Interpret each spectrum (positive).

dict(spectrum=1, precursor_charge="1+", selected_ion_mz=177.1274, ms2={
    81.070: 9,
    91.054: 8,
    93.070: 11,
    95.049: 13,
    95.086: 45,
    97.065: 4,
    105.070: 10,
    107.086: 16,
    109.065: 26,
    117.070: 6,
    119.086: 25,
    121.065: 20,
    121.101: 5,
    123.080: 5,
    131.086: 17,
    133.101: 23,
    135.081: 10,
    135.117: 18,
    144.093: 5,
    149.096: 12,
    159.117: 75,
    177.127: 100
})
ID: Ion formula C12H17O+; adduct and structure open. Elutes at 5.8 min.

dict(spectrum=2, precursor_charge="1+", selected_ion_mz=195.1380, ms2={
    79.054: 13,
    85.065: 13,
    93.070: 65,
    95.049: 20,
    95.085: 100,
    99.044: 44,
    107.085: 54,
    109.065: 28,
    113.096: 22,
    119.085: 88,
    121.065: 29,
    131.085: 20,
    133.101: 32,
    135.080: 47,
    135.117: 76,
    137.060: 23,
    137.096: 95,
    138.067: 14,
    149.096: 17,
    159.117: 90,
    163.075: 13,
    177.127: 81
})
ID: Main product ions: 177.127 C12H17O+, 159.117 C12H15+, 119.085 C9H11+, 95.085 C7H11+. Ion formula C12H19O2+; adduct and structure open. Elutes at 5.8 min.

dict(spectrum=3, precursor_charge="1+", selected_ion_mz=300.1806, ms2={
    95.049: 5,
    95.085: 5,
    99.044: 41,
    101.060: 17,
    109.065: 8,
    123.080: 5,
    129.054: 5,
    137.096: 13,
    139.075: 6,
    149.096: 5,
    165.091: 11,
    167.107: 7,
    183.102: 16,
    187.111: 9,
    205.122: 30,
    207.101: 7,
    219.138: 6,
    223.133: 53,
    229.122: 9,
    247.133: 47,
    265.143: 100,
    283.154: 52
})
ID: Fragments: 265.143 C15H21O4+, 223.133 C13H19O3+. Ion C15H26NO5+, likely [M+NH4]+ of C15H22O5; structure open. Elutes at 5.9 min.

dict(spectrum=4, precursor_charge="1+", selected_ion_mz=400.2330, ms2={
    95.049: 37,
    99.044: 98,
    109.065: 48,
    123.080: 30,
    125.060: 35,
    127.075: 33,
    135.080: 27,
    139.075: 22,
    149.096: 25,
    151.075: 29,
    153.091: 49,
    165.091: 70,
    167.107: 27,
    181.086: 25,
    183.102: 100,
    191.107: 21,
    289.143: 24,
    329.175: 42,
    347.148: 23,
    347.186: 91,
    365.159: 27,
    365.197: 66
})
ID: Peaks explained: 365.197 C20H29O6+, 347.186 C20H27O5+, 329.175 C20H25O4+, 183.102 C10H15O3+, 109.065 C7H9O+, 99.044 C5H7O2+. Ion C20H34NO7+, likely [M+NH4]+ of C20H30O7; structure open. Elutes at 5.6 min.

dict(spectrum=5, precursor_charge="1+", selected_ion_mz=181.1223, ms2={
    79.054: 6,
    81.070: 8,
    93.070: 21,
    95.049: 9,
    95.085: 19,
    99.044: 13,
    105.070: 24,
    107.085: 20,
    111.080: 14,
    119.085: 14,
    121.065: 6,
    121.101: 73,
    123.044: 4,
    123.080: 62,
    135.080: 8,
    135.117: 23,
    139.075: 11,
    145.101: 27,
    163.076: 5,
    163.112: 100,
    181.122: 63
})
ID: Ion formula C11H17O2+; adduct and structure open. Elutes at 5.9 min.

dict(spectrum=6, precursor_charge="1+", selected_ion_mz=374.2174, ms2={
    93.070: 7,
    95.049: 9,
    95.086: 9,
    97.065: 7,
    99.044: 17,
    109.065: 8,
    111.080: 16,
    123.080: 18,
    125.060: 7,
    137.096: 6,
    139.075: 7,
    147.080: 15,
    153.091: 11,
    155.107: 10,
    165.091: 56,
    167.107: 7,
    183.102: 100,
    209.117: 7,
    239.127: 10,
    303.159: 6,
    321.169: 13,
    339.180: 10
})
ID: Fragment formulas: 183.102 C10H15O3+, 111.080 C7H11O+, 99.044 C5H7O2+. Ion C18H32NO7+, likely [M+NH4]+ of C18H28O7; structure open. Elutes at 5.7 min.

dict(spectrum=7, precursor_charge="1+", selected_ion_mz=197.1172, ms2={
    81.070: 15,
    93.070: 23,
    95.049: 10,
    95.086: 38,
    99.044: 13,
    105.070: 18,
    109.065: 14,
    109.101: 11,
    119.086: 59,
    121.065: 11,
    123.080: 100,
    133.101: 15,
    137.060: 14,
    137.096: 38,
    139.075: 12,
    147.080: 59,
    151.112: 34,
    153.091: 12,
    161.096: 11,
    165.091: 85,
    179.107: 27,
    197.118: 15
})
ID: Ion formula C11H17O3+; adduct and structure open. Elutes at 5.8 min.

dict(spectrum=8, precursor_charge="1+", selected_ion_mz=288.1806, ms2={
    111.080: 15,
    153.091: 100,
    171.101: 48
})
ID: Ion C14H26NO5+, likely [M+NH4]+ of C14H22O5; structure open. Elutes at 5.7 min.

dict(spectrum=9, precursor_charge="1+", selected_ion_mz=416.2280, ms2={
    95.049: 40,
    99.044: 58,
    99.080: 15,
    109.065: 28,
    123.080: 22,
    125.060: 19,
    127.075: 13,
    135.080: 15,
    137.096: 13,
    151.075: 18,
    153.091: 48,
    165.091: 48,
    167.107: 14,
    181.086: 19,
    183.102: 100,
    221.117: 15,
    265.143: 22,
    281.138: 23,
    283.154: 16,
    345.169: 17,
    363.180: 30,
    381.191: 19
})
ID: Ion C20H34NO8+, likely [M+NH4]+ of C20H30O8; structure open. Elutes at 5.9 min.

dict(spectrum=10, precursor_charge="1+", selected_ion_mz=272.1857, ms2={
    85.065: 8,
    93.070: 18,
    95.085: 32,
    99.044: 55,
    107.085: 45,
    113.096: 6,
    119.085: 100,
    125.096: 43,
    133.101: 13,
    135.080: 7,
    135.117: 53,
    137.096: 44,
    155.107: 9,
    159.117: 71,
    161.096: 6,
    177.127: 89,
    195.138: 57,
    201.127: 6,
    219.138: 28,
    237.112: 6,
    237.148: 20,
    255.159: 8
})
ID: Ion formula C14H26NO4+; adduct and structure open. Elutes at 5.9 min.

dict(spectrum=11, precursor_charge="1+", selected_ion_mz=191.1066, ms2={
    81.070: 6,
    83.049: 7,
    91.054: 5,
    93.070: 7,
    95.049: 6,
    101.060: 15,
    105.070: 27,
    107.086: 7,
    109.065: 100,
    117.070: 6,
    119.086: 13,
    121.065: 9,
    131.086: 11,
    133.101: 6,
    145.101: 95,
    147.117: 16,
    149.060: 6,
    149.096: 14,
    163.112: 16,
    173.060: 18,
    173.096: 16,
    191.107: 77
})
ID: Ion formula C12H15O2+; adduct and structure open. Elutes at 5.7 min.

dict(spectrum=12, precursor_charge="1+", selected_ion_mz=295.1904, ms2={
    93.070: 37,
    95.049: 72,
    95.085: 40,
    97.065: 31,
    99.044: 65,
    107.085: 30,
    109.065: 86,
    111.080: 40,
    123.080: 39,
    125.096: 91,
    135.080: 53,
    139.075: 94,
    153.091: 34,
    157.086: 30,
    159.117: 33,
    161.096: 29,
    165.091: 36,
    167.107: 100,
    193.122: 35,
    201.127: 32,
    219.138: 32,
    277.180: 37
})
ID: Ion formula C17H27O4+; adduct and structure open. Elutes at 5.9 min.

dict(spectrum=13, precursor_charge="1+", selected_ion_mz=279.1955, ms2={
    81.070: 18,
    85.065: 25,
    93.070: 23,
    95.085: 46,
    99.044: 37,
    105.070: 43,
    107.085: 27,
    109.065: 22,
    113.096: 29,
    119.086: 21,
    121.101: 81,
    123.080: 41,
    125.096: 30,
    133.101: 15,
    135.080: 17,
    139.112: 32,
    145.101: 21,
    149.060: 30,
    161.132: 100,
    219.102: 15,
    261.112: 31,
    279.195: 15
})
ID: Assigned ions: 161.132 C12H17+, 149.060 C9H9O2+, 139.112 C9H15O+, 105.070 C8H9+, 99.044 C5H7O2+, 95.085 C7H11+. Ion formula C17H27O3+; adduct and structure open. Elutes at 5.8 min.

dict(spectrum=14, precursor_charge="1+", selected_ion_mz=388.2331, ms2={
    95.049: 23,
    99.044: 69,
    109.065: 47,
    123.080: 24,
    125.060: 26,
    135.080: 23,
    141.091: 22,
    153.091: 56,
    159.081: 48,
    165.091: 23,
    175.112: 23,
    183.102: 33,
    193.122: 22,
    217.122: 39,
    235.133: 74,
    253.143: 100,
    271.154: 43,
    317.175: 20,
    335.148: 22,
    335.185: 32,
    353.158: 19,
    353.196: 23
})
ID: Ion C19H34NO7+, likely [M+NH4]+ of C19H30O7; structure open. Elutes at 5.6 min.

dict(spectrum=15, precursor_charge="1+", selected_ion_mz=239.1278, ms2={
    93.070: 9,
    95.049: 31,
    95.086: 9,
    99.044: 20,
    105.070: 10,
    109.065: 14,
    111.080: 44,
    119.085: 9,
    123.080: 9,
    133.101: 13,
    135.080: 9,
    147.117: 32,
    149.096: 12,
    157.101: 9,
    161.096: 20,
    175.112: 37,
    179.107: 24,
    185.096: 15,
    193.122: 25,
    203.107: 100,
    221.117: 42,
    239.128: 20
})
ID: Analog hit: artemisinin | CC1CCC2C(C)C(=O)OC3OC4(C)CCC1C32OO4 | [M+H-H2O]+ | delta -26.0157 | -C2H2. (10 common, 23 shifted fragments) That gives C13H19O4+. The link is tentative. Elutes at 5.8 min.

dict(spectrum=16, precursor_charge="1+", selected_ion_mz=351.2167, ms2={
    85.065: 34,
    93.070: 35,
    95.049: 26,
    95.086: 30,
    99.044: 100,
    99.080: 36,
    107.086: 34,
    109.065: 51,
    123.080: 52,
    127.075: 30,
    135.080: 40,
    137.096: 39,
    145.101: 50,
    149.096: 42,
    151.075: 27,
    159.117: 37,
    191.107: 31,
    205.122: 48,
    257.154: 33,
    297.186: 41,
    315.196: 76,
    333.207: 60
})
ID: Fragments: 333.207 C20H29O4+, 315.196 C20H27O3+, 109.065 C7H9O+, 99.044 C5H7O2+. Ion formula C20H31O5+; adduct and structure open. Elutes at 5.6 min.

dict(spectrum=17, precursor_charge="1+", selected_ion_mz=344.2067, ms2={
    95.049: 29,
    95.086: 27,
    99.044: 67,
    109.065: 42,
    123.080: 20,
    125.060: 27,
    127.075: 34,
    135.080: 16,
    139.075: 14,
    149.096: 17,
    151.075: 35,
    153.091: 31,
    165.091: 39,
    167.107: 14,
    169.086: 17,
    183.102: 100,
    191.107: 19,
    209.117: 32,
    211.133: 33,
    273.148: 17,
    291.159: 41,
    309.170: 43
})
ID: Main product ions: 309.170 C17H25O5+, 183.102 C10H15O3+, 109.065 C7H9O+, 99.044 C5H7O2+. Ion C17H30NO6+, likely [M+NH4]+ of C17H26O6; structure open. Elutes at 5.7 min.

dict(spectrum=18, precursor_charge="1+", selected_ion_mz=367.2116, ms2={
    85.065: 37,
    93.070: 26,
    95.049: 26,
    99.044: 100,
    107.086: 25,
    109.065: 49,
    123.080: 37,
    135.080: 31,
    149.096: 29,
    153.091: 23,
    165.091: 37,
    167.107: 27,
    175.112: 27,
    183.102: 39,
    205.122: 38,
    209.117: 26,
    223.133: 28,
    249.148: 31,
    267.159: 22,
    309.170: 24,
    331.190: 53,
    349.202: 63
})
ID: Peaks explained: 349.202 C20H29O5+, 331.190 C20H27O4+, 205.122 C13H17O2+, 183.102 C10H15O3+, 109.065 C7H9O+, 99.044 C5H7O2+. Ion formula C20H31O6+; adduct and structure open. Elutes at 5.8 min.

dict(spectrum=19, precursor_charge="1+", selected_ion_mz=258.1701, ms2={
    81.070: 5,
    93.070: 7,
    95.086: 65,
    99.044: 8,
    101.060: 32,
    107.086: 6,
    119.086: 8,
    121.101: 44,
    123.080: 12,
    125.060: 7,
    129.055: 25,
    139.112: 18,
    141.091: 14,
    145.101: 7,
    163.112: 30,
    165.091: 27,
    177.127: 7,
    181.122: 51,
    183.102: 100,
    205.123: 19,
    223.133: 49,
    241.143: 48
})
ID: Assigned ions: 223.133 C13H19O3+, 183.102 C10H15O3+, 181.122 C11H17O2+, 95.086 C7H11+. Ion formula C13H24NO4+; adduct and structure open. Elutes at 5.8 min.

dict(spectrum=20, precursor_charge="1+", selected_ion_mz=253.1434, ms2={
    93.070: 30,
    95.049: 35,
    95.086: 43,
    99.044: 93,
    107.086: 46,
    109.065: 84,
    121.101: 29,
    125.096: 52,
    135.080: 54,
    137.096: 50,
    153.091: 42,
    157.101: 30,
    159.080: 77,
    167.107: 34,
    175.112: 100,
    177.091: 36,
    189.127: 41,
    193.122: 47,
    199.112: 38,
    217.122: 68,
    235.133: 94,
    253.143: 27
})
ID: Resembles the [M+H-H2O]+ spectrum of artemisinin (CC1CCC2C(C)C(=O)OC3OC4(C)CCC1C32OO4, m/z 265.1434); the precursor differs by -C. (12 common, 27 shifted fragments) Ion formula C14H21O4+. Treat the relationship as a lead only. Elutes at 5.9 min.

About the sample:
Source given for the study: environmental samples
Mass spectrometer: Q Exactive
Study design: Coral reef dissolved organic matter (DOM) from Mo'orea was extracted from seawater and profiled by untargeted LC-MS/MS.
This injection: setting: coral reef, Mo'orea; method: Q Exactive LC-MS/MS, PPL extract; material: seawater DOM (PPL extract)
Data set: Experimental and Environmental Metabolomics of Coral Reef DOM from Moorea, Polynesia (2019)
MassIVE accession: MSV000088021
